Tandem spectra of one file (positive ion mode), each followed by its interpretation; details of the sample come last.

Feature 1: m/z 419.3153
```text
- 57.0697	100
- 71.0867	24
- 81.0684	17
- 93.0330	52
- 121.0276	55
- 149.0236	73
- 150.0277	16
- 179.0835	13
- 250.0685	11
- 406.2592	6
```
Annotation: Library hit: Diisononyl phthalate; C26H42O4; [M+H]+; CC(C)CCCCCCOC(=O)c1ccccc1C(=O)OCCCCCCC(C)C. A positional isomer or stereoisomer could give the same spectrum. Class: Benzene and substituted derivatives. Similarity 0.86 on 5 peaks. RT = 638 s.
Peak formulas, by exact mass: 57.0697 C4H9+ | 93.0330 C6H5O+ | 121.0276 C7H5O2+ | 149.0236 C8H5O3+

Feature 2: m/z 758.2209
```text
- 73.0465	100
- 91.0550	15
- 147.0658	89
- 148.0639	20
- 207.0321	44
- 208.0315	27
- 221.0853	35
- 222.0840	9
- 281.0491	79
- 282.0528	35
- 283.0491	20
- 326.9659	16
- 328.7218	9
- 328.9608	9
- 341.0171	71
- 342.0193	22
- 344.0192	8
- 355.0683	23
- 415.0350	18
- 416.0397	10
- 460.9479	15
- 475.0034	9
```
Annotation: Not annotated. RT = 649 s

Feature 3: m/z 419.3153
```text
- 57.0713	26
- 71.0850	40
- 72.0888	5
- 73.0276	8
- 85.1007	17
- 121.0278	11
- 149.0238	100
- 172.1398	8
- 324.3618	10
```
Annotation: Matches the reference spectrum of Diisononyl phthalate. Formula C26H42O4, ion [M+H]+, structure CC(C)CCCCCCOC(=O)c1ccccc1C(=O)OCCCCCCC(C)C. Stereochemistry is not determined. Class: Benzene and substituted derivatives. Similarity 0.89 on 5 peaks. RT = 686 s.
Peak formulas, by exact mass: 71.0850 C5H11+ | 85.1007 C6H13+ | 121.0278 C7H5O2+ | 149.0238 C8H5O3+

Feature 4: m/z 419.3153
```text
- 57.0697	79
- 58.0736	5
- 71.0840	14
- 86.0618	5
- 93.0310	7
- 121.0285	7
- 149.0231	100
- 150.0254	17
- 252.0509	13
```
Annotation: [M+H]+ of Diisononyl phthalate (C26H42O4); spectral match. C(CCCCC(C)C)COC(=O)c1ccccc1C(=O)OCCCCCCC(C)C A positional isomer or stereoisomer could give the same spectrum. Belongs to Benzene and substituted derivatives. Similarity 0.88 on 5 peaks. RT = 683 s.
Peak formulas, by exact mass: 57.0697 C4H9+ | 121.0285 C7H5O2+ | 149.0231 C8H5O3+

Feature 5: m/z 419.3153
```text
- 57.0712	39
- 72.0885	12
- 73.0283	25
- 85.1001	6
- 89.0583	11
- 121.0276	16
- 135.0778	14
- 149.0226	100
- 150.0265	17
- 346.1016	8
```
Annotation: Ion C26H43O4+, likely [M+H]+ of C26H42O4; structure open. Class: Benzene and substituted derivatives. Confidence 0.95. RT = 670 s.
Peak formulas, by exact mass: 73.0283 C3H5O2+ | 121.0276 C7H5O2+ | 149.0226 C8H5O3+
Chance of each structure for C26H42O4 [M+H]+: 0.30 Diisononyl phthalate, CC(C)CCCCCCOC(=O)c1ccccc1C(=O)OCCCCCCC(C)C | 0.06 Octyl decyl phthalate, CCCCCCCCCCOC(=O)c1ccccc1C(=O)OCCCCCCCC | 0.05 Dinonyl phthalate, CCCCCCCCCOC(=O)c1ccccc1C(=O)OCCCCCCCCC | 0.59 none of these

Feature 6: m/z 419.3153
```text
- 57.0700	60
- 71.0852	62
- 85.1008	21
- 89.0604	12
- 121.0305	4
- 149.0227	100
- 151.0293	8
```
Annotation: C26H42O4, seen as [M+H]+. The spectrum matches Diisononyl phthalate, CC(C)CCCCCCOC(=O)c1ccccc1C(=O)OCCCCCCC(C)C (MSI level 2). Alternative with the same formula: Maxacalcitol (C=C1C(=CC=C2CCCC3(C)C2CCC3C(C)OCCC(C)(C)O)CC(O)CC1O). Compound class: Benzenoids > Benzene and substituted derivatives. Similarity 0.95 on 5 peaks. RT = 638 s.
Peak formulas, by exact mass: 57.0700 C4H9+ | 71.0852 C5H11+ | 85.1008 C6H13+ | 149.0227 C8H5O3+

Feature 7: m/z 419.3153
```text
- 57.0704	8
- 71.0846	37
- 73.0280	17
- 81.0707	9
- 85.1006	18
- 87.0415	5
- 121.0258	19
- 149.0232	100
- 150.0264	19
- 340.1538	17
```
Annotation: Ion C26H43O4+, likely [M+H]+ of C26H42O4; structure open. Class: Benzene and substituted derivatives. Confidence 0.96. RT = 664 s.
Peak formulas, by exact mass: 57.0704 C4H9+ | 71.0846 C5H11+ | 73.0280 C3H5O2+ | 81.0707 C6H9+ | 85.1006 C6H13+ | 149.0232 C8H5O3+
Chance of each structure for C26H42O4 [M+H]+: 0.30 Diisononyl phthalate, CC(C)CCCCCCOC(=O)c1ccccc1C(=O)OCCCCCCC(C)C | 0.07 Bis(3,5,5-trimethylhexyl) phthalate, CC(CCOC(=O)c1ccccc1C(=O)OCCC(C)CC(C)(C)C)CC(C)(C)C | 0.05 Octyl decyl phthalate, CCCCCCCCCCOC(=O)c1ccccc1C(=O)OCCCCCCCC | 0.04 Dinonyl phthalate, CCCCCCCCCOC(=O)c1ccccc1C(=O)OCCCCCCCCC | 0.04 CC(C)CCCCCCCOC(=O)c1ccccc1C(=O)OCCCCCC(C)C | 0.50 none of these

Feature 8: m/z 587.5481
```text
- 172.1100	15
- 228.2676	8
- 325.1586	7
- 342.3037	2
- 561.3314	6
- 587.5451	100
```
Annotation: Unassigned. RT = 631 s

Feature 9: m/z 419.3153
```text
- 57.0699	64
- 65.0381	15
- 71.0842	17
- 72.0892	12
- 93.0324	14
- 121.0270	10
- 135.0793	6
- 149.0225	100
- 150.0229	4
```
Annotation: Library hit: Diisononyl phthalate; C26H42O4; [M+H]+; CC(C)CCCCCCOC(=O)c1ccccc1C(=O)OCCCCCCC(C)C. Regioisomers cannot be ruled out by MS2. Belongs to Benzenoids > Benzene and substituted derivatives. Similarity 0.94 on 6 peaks. RT = 695 s.
Peak formulas, by exact mass: 57.0699 C4H9+ | 65.0381 C5H5+ | 149.0225 C8H5O3+

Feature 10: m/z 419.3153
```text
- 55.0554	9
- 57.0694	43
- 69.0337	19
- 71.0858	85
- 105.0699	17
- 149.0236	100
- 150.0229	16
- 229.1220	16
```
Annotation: Precursor ion composition C26H43O4+; no structure assigned. RT = 665 s.
Peak formulas, by exact mass: 57.0694 C4H9+ | 69.0337 C4H5O+ | 71.0858 C5H11+ | 105.0699 C8H9+ | 149.0236 C8H5O3+ | 229.1220 C15H17O2+

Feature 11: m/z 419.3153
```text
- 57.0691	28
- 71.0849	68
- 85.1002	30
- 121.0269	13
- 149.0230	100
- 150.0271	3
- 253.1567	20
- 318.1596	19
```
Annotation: Putatively Diisononyl phthalate (C26H42O4, [M+H]+): CC(C)CCCCCCOC(=O)c1ccccc1C(=O)OCCCCCCC(C)C Could also be Maxacalcitol (C=C1C(=CC=C2CCCC3(C)C2CCC3C(C)OCCC(C)(C)O)CC(O)CC1O). (Benzenoids > Benzene and substituted derivatives). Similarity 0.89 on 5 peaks. RT = 655 s.
Peak formulas, by exact mass: 57.0691 C4H9+ | 71.0849 C5H11+ | 85.1002 C6H13+ | 149.0230 C8H5O3+

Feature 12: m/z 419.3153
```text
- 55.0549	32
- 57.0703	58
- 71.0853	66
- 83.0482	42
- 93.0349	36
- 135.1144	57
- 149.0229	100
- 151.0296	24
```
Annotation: Ion C26H43O4+, likely [M+H]+ of C26H42O4; structure open. Class: Benzene and substituted derivatives. Confidence 0.95. RT = 696 s.
Peak formulas, by exact mass: 55.0549 C4H7+ | 57.0703 C4H9+ | 71.0853 C5H11+ | 83.0482 C5H7O+ | 149.0229 C8H5O3+
Chance of each structure for C26H42O4 [M+H]+: 0.26 Diisononyl phthalate, CC(C)CCCCCCOC(=O)c1ccccc1C(=O)OCCCCCCC(C)C | 0.05 Maxacalcitol, C=C1C(=CC=C2CCCC3(C)C2CCC3C(C)OCCC(C)(C)O)CC(O)CC1O | 0.04 Octyl decyl phthalate, CCCCCCCCCCOC(=O)c1ccccc1C(=O)OCCCCCCCC | 0.04 CC(C)CCCCCCCCOC(=O)c1ccccc1C(=O)OCCCCC(C)C | 0.03 CC(C)CCCCCCCOC(=O)c1ccccc1C(=O)OCCCCCC(C)C | 0.58 none of these

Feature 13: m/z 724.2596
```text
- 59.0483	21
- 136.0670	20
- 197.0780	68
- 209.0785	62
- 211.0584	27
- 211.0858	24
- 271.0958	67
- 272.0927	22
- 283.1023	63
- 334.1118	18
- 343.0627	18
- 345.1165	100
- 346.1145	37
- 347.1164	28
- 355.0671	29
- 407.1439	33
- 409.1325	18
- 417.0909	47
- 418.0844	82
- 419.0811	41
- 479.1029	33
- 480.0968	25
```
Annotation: Unknown. RT = 658 s

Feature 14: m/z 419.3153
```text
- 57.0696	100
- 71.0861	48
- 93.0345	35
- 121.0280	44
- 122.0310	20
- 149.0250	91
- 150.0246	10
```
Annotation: Level 2: Diisononyl phthalate | C26H42O4 | [M+H]+ | CC(C)CCCCCCOC(=O)c1ccccc1C(=O)OCCCCCCC(C)C Isomers are not excluded. Belongs to Benzenoids > Benzene and substituted derivatives. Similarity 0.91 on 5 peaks. RT = 652 s.
Peak formulas, by exact mass: 57.0696 C4H9+ | 71.0861 C5H11+ | 121.0280 C7H5O2+

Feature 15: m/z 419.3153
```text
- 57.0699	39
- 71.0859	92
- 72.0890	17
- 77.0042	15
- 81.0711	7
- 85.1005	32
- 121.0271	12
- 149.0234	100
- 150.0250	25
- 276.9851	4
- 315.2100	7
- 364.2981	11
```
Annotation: [M+H]+ of C26H42O4. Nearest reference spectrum Diisononyl phthalate, CC(C)CCCCCCOC(=O)c1ccccc1C(=O)OCCCCCCC(C)C; the fit is partial, so an isomer is as likely. Ambiguous: Maxacalcitol (C=C1C(=CC=C2CCCC3(C)C2CCC3C(C)OCCC(C)(C)O)CC(O)CC1O) fits too. (Benzenoids > Benzene and substituted derivatives). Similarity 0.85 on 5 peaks. RT = 696 s.
Peak formulas, by exact mass: 57.0699 C4H9+ | 71.0859 C5H11+ | 85.1005 C6H13+ | 149.0234 C8H5O3+

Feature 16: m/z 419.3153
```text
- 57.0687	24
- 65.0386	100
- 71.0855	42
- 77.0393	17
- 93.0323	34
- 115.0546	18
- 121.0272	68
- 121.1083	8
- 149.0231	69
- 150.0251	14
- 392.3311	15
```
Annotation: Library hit: Diisononyl phthalate; C26H42O4; [M+H]+; CC(C)CCCCCCOC(=O)c1ccccc1C(=O)OCCCCCCC(C)C. A positional isomer or stereoisomer could give the same spectrum. (Benzenoids > Benzene and substituted derivatives). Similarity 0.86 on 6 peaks. RT = 661 s.
Peak formulas, by exact mass: 65.0386 C5H5+ | 71.0855 C5H11+ | 149.0231 C8H5O3+

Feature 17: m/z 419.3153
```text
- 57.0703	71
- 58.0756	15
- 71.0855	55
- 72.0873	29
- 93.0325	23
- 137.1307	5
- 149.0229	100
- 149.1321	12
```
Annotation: C26H42O4, seen as [M+H]+. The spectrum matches Diisononyl phthalate, CC(C)CCCCCCOC(=O)c1ccccc1C(=O)OCCCCCCC(C)C (MSI level 2). A positional isomer or stereoisomer could give the same spectrum. Belongs to Benzene and substituted derivatives. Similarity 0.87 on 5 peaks. RT = 632 s.
Peak formulas, by exact mass: 57.0703 C4H9+ | 71.0855 C5H11+ | 93.0325 C6H5O+ | 149.0229 C8H5O3+

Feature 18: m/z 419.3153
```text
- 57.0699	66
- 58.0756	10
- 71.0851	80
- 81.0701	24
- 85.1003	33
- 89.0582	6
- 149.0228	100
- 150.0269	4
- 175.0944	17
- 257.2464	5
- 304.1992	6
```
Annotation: The ion is best explained as C26H43O4+. RT = 675 s.
Peak formulas, by exact mass: 57.0699 C4H9+ | 71.0851 C5H11+ | 81.0701 C6H9+ | 85.1003 C6H13+ | 149.0228 C8H5O3+ | 257.2464 C16H33O2+

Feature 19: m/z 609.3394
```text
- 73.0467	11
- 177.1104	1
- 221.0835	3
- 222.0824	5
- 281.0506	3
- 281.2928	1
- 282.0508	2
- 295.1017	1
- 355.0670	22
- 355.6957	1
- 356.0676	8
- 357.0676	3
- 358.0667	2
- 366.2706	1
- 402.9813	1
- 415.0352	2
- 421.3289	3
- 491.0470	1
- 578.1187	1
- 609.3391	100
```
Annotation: Unknown. RT = 697 s

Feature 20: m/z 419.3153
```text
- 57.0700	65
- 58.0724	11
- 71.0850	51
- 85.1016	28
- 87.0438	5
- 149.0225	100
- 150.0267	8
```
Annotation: Level 4: C26H42O4 | [M+H]+. RT = 651 s.
Peak formulas, by exact mass: 57.0700 C4H9+ | 71.0850 C5H11+ | 85.1016 C6H13+ | 87.0438 C4H7O2+ | 149.0225 C8H5O3+

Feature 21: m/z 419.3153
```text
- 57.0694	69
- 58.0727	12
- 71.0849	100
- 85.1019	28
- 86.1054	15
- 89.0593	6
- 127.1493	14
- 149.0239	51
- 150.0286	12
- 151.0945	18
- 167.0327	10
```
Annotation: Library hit: Bis(3,5,5-trimethylhexyl) phthalate; C26H42O4; [M+H]+; CC(CCOC(=O)c1ccccc1C(=O)OCCC(C)CC(C)(C)C)CC(C)(C)C. The spectrum does not separate it from Diisononyl phthalate (CC(C)CCCCCCOC(=O)c1ccccc1C(=O)OCCCCCCC(C)C). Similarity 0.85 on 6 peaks. RT = 670 s.
Peak formulas, by exact mass: 57.0694 C4H9+ | 71.0849 C5H11+ | 85.1019 C6H13+ | 149.0239 C8H5O3+

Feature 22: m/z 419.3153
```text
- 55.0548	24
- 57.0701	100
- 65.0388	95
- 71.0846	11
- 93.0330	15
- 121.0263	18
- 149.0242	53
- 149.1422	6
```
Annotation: [M+H]+ of Diisononyl phthalate (C26H42O4); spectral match. CC(C)CCCCCCOC(=O)c1ccccc1C(=O)OCCCCCCC(C)C A positional isomer or stereoisomer could give the same spectrum. Compound class: Benzene and substituted derivatives. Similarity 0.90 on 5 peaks. RT = 700 s.
Peak formulas, by exact mass: 57.0701 C4H9+ | 65.0388 C5H5+ | 93.0330 C6H5O+ | 149.0242 C8H5O3+

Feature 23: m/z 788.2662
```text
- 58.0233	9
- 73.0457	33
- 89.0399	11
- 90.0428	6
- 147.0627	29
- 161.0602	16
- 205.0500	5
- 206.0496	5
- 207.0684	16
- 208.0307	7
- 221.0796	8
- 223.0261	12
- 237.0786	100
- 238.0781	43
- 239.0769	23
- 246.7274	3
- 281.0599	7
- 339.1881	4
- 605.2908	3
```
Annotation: Unassigned. RT = 684 s

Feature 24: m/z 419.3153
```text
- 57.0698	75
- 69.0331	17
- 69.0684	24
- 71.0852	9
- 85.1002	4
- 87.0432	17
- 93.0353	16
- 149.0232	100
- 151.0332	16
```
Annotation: Ion C26H43O4+, likely [M+H]+ of C26H42O4; structure open. Class: Benzene and substituted derivatives. Confidence 0.95. RT = 679 s.
Peak formulas, by exact mass: 57.0698 C4H9+ | 69.0331 C4H5O+ | 71.0852 C5H11+ | 85.1002 C6H13+ | 87.0432 C4H7O2+ | 149.0232 C8H5O3+
Chance of each structure for C26H42O4 [M+H]+: 0.30 Diisononyl phthalate, CC(C)CCCCCCOC(=O)c1ccccc1C(=O)OCCCCCCC(C)C | 0.07 Bis(3,5,5-trimethylhexyl) phthalate, CC(CCOC(=O)c1ccccc1C(=O)OCCC(C)CC(C)(C)C)CC(C)(C)C | 0.05 Octyl decyl phthalate, CCCCCCCCCCOC(=O)c1ccccc1C(=O)OCCCCCCCC | 0.04 Dinonyl phthalate, CCCCCCCCCOC(=O)c1ccccc1C(=O)OCCCCCCCCC | 0.04 CC(C)CCCCCCCOC(=O)c1ccccc1C(=O)OCCCCCC(C)C | 0.50 none of these

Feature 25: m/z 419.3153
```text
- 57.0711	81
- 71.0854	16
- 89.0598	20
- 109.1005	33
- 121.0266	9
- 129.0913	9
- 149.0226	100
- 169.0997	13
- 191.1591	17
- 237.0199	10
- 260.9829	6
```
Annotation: Ion C26H43O4+, likely [M+H]+ of C26H42O4; structure open. Class: Benzene and substituted derivatives. Confidence 0.95. RT = 699 s.
Peak formulas, by exact mass: 71.0854 C5H11+ | 109.1005 C8H13+ | 129.0913 C7H13O2+ | 149.0226 C8H5O3+
Chance of each structure for C26H42O4 [M+H]+: 0.27 Diisononyl phthalate, CC(C)CCCCCCOC(=O)c1ccccc1C(=O)OCCCCCCC(C)C | 0.07 CC(C)CCCCCCCCOC(=O)c1ccccc1C(=O)OCCCCC(C)C | 0.04 Octyl decyl phthalate, CCCCCCCCCCOC(=O)c1ccccc1C(=O)OCCCCCCCC | 0.03 CC(C)CCCCCCCOC(=O)c1ccccc1C(=O)OCCCCCC(C)C | 0.03 2-(16-methylheptadecoxycarbonyl)benzoic acid, CC(C)CCCCCCCCCCCCCCCOC(=O)c1ccccc1C(=O)O | 0.56 none of these

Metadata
Species: Tunicata
Acquired on: 6545 Q-TOF LC/MS
Preparation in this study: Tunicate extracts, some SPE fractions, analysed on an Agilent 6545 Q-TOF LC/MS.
Material: tunicate
Method: Agilent 6545 Q-TOF LC/MS
Project: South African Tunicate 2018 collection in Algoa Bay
